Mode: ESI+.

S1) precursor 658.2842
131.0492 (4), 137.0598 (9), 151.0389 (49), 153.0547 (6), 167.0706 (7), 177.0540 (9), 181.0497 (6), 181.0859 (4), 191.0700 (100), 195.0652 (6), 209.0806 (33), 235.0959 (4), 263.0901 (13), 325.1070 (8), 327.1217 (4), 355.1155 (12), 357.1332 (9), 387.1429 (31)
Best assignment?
Likely formula C34H40O12 ([M+NH4]+, ion C34H44NO12+). Estimated probability 0.98. RT = 287 s.
Peaks: 387.1429: C21H23O7+; 357.1332: C20H21O6+; 325.1070: C19H17O5+; 235.0959: C13H15O4+; 209.0806: C11H13O4+; 195.0652: C10H11O4+; 191.0700: C11H11O3+; 181.0859: C10H13O3+; 181.0497: C9H9O4+; 177.0540: C10H9O3+; 167.0706: C9H11O3+; 153.0547: C8H9O3+; 151.0389: C8H7O3+; 137.0598: C8H9O2+; 131.0492: C9H7O+

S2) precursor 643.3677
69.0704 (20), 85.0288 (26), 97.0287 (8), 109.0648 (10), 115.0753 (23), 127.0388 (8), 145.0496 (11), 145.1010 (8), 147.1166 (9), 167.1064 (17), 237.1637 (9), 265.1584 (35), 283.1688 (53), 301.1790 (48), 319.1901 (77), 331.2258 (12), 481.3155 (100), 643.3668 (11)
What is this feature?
Likely formula C33H54O12 ([M+H]+, ion C33H55O12+). Class: Steroids and steroid derivatives. Estimated probability 0.99. RT = 287 s.
Peaks: 643.3668: C33H55O12+ precursor; 481.3155: C27H45O7+; 331.2258: C21H31O3+; 319.1901: C19H27O4+; 301.1790: C19H25O3+; 283.1688: C19H23O2+; 265.1584: C19H21O+; 237.1637: C18H21+; 167.1064: C10H15O2+; 147.1166: C11H15+; 145.1010: C11H13+; 145.0496: C6H9O4+; 127.0388: C6H7O3+; 115.0753: C6H11O2+; 109.0648: C7H9O+; 97.0287: C5H5O2+; 85.0288: C4H5O2+; 69.0704: C5H9+

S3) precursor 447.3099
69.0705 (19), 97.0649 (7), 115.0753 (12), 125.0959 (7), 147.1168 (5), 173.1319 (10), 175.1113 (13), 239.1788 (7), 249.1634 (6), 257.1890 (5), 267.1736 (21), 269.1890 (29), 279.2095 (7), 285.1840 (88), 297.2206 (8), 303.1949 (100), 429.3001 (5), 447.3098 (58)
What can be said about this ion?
Ion formula C27H43O5+; adduct and structure open. Estimated probability 1.00. RT = 287 s.
Peaks: 447.3098: C27H43O5+ precursor; 429.3001: C27H41O4+ loss of H2O; 303.1949: C19H27O3+; 297.2206: C21H29O+; 285.1840: C19H25O2+; 269.1890: C19H25O+; 257.1890: C18H25O+; 239.1788: C18H23+; 175.1113: C12H15O+; 173.1319: C13H17+; 147.1168: C11H15+; 125.0959: C8H13O+; 115.0753: C6H11O2+; 97.0649: C6H9O+; 69.0705: C5H9+

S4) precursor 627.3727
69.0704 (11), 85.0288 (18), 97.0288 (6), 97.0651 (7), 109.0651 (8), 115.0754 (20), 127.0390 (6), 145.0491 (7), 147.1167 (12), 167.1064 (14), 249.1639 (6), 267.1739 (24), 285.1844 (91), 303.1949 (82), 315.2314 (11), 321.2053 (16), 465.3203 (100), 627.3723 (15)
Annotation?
Likely formula C33H54O11 ([M+H]+, ion C33H55O11+). Class: Steroids and steroid derivatives. Estimated probability 0.96. RT = 288 s.
Peaks: 627.3723: C33H55O11+ precursor; 465.3203: C27H45O6+; 321.2053: C19H29O4+; 315.2314: C21H31O2+; 303.1949: C19H27O3+; 285.1844: C19H25O2+; 267.1739: C19H23O+; 249.1639: C19H21+; 167.1064: C10H15O2+; 147.1167: C11H15+; 145.0491: C6H9O4+; 127.0390: C6H7O3+; 115.0754: C6H11O2+; 109.0651: C7H9O+; 97.0651: C6H9O+; 97.0288: C5H5O2+; 85.0288: C4H5O2+; 69.0704: C5H9+

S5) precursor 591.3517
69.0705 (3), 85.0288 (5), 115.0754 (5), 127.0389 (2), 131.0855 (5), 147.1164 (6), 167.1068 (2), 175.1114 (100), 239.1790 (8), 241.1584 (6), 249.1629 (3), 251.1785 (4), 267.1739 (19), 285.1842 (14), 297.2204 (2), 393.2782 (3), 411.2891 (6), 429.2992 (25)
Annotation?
Ion formula C33H51O9+; adduct and structure open. Class: Steroids and steroid derivatives. Estimated probability 1.00. RT = 288 s.
Peaks: 429.2992: C27H41O4+; 411.2891: C27H39O3+; 285.1842: C19H25O2+; 267.1739: C19H23O+; 251.1785: C19H23+; 241.1584: C17H21O+; 239.1790: C18H23+; 175.1114: C12H15O+; 147.1164: C11H15+; 131.0855: C10H11+; 115.0754: C6H11O2+; 85.0288: C4H5O2+

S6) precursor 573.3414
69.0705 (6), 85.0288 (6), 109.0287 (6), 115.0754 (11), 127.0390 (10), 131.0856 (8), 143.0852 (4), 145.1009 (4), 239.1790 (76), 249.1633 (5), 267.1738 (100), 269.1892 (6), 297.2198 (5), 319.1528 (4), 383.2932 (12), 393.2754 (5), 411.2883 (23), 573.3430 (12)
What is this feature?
Ion formula C33H49O8+; adduct and structure open. Class: Steroids and steroid derivatives. Estimated probability 0.95. RT = 288 s.
Peaks: 573.3430: C33H49O8+ precursor; 411.2883: C27H39O3+; 383.2932: C26H39O2+; 319.1528: C18H23O5+; 269.1892: C19H25O+; 267.1738: C19H23O+; 249.1633: C19H21+; 239.1790: C18H23+; 145.1009: C11H13+; 143.0852: C11H11+; 131.0856: C10H11+; 127.0390: C6H7O3+; 115.0754: C6H11O2+; 109.0287: C6H5O2+; 85.0288: C4H5O2+; 69.0705: C5H9+

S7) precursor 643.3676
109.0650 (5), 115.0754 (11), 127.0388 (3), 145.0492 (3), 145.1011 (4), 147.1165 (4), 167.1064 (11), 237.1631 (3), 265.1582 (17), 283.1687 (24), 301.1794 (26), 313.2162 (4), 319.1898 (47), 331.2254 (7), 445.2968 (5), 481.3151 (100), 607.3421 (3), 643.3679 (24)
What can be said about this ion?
Likely formula C33H54O12 ([M+H]+, ion C33H55O12+). Class: Steroids and steroid derivatives. Estimated probability 0.97. RT = 288 s.
Peaks: 643.3679: C33H55O12+ precursor; 481.3151: C27H45O7+; 445.2968: C27H41O5+; 331.2254: C21H31O3+; 319.1898: C19H27O4+; 301.1794: C19H25O3+; 283.1687: C19H23O2+; 265.1582: C19H21O+; 167.1064: C10H15O2+; 115.0754: C6H11O2+; 109.0650: C7H9O+

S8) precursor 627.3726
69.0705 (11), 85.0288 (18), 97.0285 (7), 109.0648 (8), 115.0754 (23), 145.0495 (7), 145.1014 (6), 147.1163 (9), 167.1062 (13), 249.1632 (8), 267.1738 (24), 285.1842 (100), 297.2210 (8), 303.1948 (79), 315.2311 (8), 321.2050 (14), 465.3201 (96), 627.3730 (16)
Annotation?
Likely formula C33H54O11 ([M+H]+, ion C33H55O11+). Class: Steroids and steroid derivatives. Estimated probability 0.96. RT = 289 s.
Peaks: 627.3730: C33H55O11+ precursor; 465.3201: C27H45O6+; 321.2050: C19H29O4+; 315.2311: C21H31O2+; 303.1948: C19H27O3+; 297.2210: C21H29O+; 285.1842: C19H25O2+; 267.1738: C19H23O+; 249.1632: C19H21+; 167.1062: C10H15O2+; 147.1163: C11H15+; 145.1014: C11H13+; 145.0495: C6H9O4+; 115.0754: C6H11O2+; 109.0648: C7H9O+; 97.0285: C5H5O2+; 85.0288: C4H5O2+; 69.0705: C5H9+

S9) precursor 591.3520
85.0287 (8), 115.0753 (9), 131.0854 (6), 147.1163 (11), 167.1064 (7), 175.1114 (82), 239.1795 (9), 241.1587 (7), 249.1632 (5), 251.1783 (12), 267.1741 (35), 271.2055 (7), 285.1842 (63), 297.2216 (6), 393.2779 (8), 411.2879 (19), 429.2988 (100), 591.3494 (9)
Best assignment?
Ion formula C33H51O9+; adduct and structure open. Class: Steroids and steroid derivatives. Estimated probability 1.00. RT = 289 s.
Peaks: 591.3494: C33H51O9+ precursor; 429.2988: C27H41O4+; 411.2879: C27H39O3+; 393.2779: C27H37O2+; 297.2216: C21H29O+; 285.1842: C19H25O2+; 271.2055: C19H27O+; 267.1741: C19H23O+; 249.1632: C19H21+; 241.1587: C17H21O+; 239.1795: C18H23+; 175.1114: C12H15O+; 167.1064: C10H15O2+; 147.1163: C11H15+; 131.0854: C10H11+; 115.0753: C6H11O2+; 85.0287: C4H5O2+

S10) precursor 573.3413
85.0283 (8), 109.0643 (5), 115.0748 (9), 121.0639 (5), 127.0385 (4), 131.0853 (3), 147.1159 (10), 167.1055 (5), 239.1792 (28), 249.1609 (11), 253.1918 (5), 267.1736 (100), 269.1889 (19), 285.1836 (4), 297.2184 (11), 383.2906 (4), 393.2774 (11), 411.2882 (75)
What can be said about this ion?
Ion formula C33H49O8+; adduct and structure open. Class: Steroids and steroid derivatives. Estimated probability 0.95. RT = 290 s.
Peaks: 411.2882: C27H39O3+; 393.2774: C27H37O2+; 269.1889: C19H25O+; 267.1736: C19H23O+; 239.1792: C18H23+; 127.0385: C6H7O3+; 121.0639: C8H9O+; 115.0748: C6H11O2+; 109.0643: C7H9O+; 85.0283: C4H5O2+

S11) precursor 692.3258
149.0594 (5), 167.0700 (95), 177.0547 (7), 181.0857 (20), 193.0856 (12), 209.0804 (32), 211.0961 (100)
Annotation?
Likely formula C35H46O13 ([M+NH4]+, ion C35H50NO13+). Estimated probability 0.96. RT = 290 s.
Peaks: 211.0961: C11H15O4+; 209.0804: C11H13O4+; 193.0856: C11H13O3+; 181.0857: C10H13O3+; 177.0547: C10H9O3+; 167.0700: C9H11O3+; 149.0594: C9H9O2+

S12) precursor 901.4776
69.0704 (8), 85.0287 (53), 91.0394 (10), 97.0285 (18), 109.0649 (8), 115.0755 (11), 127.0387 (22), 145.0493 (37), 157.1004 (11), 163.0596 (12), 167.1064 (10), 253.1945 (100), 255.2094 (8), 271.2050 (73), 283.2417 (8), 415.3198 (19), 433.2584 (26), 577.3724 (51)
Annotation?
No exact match. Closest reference: Protogracillin, CC(CCC1(O)OC2CC3C4CC=C5CC(OC6OC(CO)C(O)C(OC7OC(CO)C(O)C(O)C7O)C6OC6OC(C)C(O)C(O)C6O)CCC5(C)C4CCC3(C)C2C1C)COC1OC(CO)C(O)C(O)C1O ([M+H-H2O]+ 1047.5371), shifted by -146.0579 (-C6H10O4). That gives C45H73O18+. The scaffold is a hypothesis. RT = 290 s.
Peaks: 577.3724: C33H53O8+; 415.3198: C27H43O3+; 283.2417: C21H31+; 271.2050: C19H27O+; 253.1945: C19H25+; 167.1064: C10H15O2+; 163.0596: C6H11O5+; 157.1004: C12H13+; 145.0493: C6H9O4+; 127.0387: C6H7O3+; 115.0755: C6H11O2+; 109.0649: C7H9O+; 97.0285: C5H5O2+; 85.0287: C4H5O2+; 69.0704: C5H9+

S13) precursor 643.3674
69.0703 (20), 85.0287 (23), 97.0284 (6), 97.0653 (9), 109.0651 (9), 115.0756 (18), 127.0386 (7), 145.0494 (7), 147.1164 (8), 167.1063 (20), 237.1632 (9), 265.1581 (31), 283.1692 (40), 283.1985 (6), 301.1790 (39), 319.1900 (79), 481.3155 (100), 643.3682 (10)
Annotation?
Likely formula C33H54O12 ([M+H]+, ion C33H55O12+). Class: Steroids and steroid derivatives. Estimated probability 0.99. RT = 290 s.
Peaks: 643.3682: C33H55O12+ precursor; 481.3155: C27H45O7+; 319.1900: C19H27O4+; 301.1790: C19H25O3+; 283.1692: C19H23O2+; 265.1581: C19H21O+; 237.1632: C18H21+; 167.1063: C10H15O2+; 147.1164: C11H15+; 145.0494: C6H9O4+; 127.0386: C6H7O3+; 115.0756: C6H11O2+; 109.0651: C7H9O+; 97.0653: C6H9O+; 97.0284: C5H5O2+; 85.0287: C4H5O2+; 69.0703: C5H9+

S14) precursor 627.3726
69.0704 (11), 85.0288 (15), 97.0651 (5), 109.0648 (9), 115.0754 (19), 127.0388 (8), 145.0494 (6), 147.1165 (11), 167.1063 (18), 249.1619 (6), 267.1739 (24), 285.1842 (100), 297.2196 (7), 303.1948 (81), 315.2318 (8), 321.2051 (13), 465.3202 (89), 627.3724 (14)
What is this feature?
Likely formula C33H54O11 ([M+H]+, ion C33H55O11+). Class: Steroids and steroid derivatives. Estimated probability 0.96. RT = 290 s.
Peaks: 627.3724: C33H55O11+ precursor; 465.3202: C27H45O6+; 321.2051: C19H29O4+; 315.2318: C21H31O2+; 303.1948: C19H27O3+; 285.1842: C19H25O2+; 267.1739: C19H23O+; 167.1063: C10H15O2+; 147.1165: C11H15+; 145.0494: C6H9O4+; 127.0388: C6H7O3+; 115.0754: C6H11O2+; 109.0648: C7H9O+; 97.0651: C6H9O+; 85.0288: C4H5O2+; 69.0704: C5H9+

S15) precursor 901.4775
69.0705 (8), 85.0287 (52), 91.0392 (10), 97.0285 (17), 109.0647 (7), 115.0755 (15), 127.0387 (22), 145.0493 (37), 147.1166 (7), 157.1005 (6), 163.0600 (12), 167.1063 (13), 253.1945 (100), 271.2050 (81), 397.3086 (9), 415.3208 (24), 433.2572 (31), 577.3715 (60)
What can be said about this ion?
Ion formula C45H73O18+; adduct and structure open. Class: Steroids and steroid derivatives. Estimated probability 0.99. RT = 291 s.
Peaks: 577.3715: C33H53O8+; 433.2572: C25H37O6+; 415.3208: C27H43O3+; 397.3086: C27H41O2+; 271.2050: C19H27O+; 253.1945: C19H25+; 167.1063: C10H15O2+; 163.0600: C6H11O5+; 157.1005: C12H13+; 147.1166: C11H15+; 145.0493: C6H9O4+; 127.0387: C6H7O3+; 115.0755: C6H11O2+; 109.0647: C7H9O+; 97.0285: C5H5O2+; 91.0392: C3H7O3+; 85.0287: C4H5O2+; 69.0705: C5H9+

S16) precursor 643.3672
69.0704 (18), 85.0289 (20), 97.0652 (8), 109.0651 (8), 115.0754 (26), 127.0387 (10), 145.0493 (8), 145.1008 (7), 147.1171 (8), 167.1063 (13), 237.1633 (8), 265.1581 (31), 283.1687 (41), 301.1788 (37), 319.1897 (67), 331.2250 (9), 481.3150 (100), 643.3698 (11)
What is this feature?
Likely formula C33H54O12 ([M+H]+, ion C33H55O12+). Class: Steroids and steroid derivatives. Estimated probability 0.99. RT = 291 s.
Peaks: 643.3698: C33H55O12+ precursor; 481.3150: C27H45O7+; 319.1897: C19H27O4+; 301.1788: C19H25O3+; 283.1687: C19H23O2+; 265.1581: C19H21O+; 237.1633: C18H21+; 167.1063: C10H15O2+; 147.1171: C11H15+; 145.1008: C11H13+; 145.0493: C6H9O4+; 127.0387: C6H7O3+; 115.0754: C6H11O2+; 109.0651: C7H9O+; 97.0652: C6H9O+; 85.0289: C4H5O2+; 69.0704: C5H9+

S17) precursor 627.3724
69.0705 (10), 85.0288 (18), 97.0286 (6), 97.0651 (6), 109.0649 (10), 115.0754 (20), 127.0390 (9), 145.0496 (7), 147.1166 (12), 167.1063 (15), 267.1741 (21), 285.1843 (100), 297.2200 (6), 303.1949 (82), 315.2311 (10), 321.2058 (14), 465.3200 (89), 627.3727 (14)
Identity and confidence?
Ion formula C33H55O11+; adduct and structure open. Class: Steroids and steroid derivatives. Estimated probability 1.00. RT = 291 s.
Peaks: 627.3727: C33H55O11+ precursor; 465.3200: C27H45O6+; 321.2058: C19H29O4+; 315.2311: C21H31O2+; 303.1949: C19H27O3+; 285.1843: C19H25O2+; 267.1741: C19H23O+; 167.1063: C10H15O2+; 147.1166: C11H15+; 145.0496: C6H9O4+; 127.0390: C6H7O3+; 115.0754: C6H11O2+; 109.0649: C7H9O+; 97.0651: C6H9O+; 97.0286: C5H5O2+; 85.0288: C4H5O2+; 69.0705: C5H9+

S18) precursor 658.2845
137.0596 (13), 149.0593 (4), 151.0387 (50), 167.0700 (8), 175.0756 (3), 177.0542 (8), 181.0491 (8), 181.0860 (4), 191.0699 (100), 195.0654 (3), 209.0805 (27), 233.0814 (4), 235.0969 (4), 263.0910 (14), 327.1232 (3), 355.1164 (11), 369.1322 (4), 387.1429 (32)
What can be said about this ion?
Likely formula C34H40O12 ([M+NH4]+, ion C34H44NO12+). Estimated probability 0.98. RT = 292 s.
Peaks: 387.1429: C21H23O7+; 355.1164: C20H19O6+; 263.0910: C14H15O5+; 209.0805: C11H13O4+; 191.0699: C11H11O3+; 181.0491: C9H9O4+; 177.0542: C10H9O3+; 167.0700: C9H11O3+; 151.0387: C8H7O3+; 137.0596: C8H9O2+

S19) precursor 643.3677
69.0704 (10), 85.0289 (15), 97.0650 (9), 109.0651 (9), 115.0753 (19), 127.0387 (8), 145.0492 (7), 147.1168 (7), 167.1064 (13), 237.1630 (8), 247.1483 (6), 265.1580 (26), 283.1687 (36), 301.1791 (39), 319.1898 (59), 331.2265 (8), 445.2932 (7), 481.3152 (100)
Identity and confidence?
Likely formula C33H54O12 ([M+H]+, ion C33H55O12+). Class: Steroids and steroid derivatives. Estimated probability 0.99. RT = 292 s.
Peaks: 481.3152: C27H45O7+; 445.2932: C27H41O5+; 331.2265: C21H31O3+; 319.1898: C19H27O4+; 301.1791: C19H25O3+; 283.1687: C19H23O2+; 265.1580: C19H21O+; 247.1483: C19H19+; 237.1630: C18H21+; 167.1064: C10H15O2+; 147.1168: C11H15+; 145.0492: C6H9O4+; 127.0387: C6H7O3+; 115.0753: C6H11O2+; 109.0651: C7H9O+; 97.0650: C6H9O+; 85.0289: C4H5O2+; 69.0704: C5H9+

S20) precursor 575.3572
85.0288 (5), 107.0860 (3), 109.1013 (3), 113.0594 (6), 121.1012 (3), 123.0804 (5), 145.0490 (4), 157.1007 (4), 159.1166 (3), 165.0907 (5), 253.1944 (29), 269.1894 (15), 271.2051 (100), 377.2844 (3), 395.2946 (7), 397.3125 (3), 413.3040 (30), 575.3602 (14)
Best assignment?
Ion formula C33H51O8+; adduct and structure open. Estimated probability 1.00. RT = 292 s.
Peaks: 575.3602: C33H51O8+ precursor; 413.3040: C27H41O3+; 395.2946: C27H39O2+; 271.2051: C19H27O+; 269.1894: C19H25O+; 253.1944: C19H25+; 165.0907: C10H13O2+; 157.1007: C12H13+; 123.0804: C8H11O+; 113.0594: C6H9O2+; 85.0288: C4H5O2+

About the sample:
Organism: Clivia miniata
MS platform: Orbitrap Fusion
Material: stem
Setting: botanical garden, adult live plants
Study: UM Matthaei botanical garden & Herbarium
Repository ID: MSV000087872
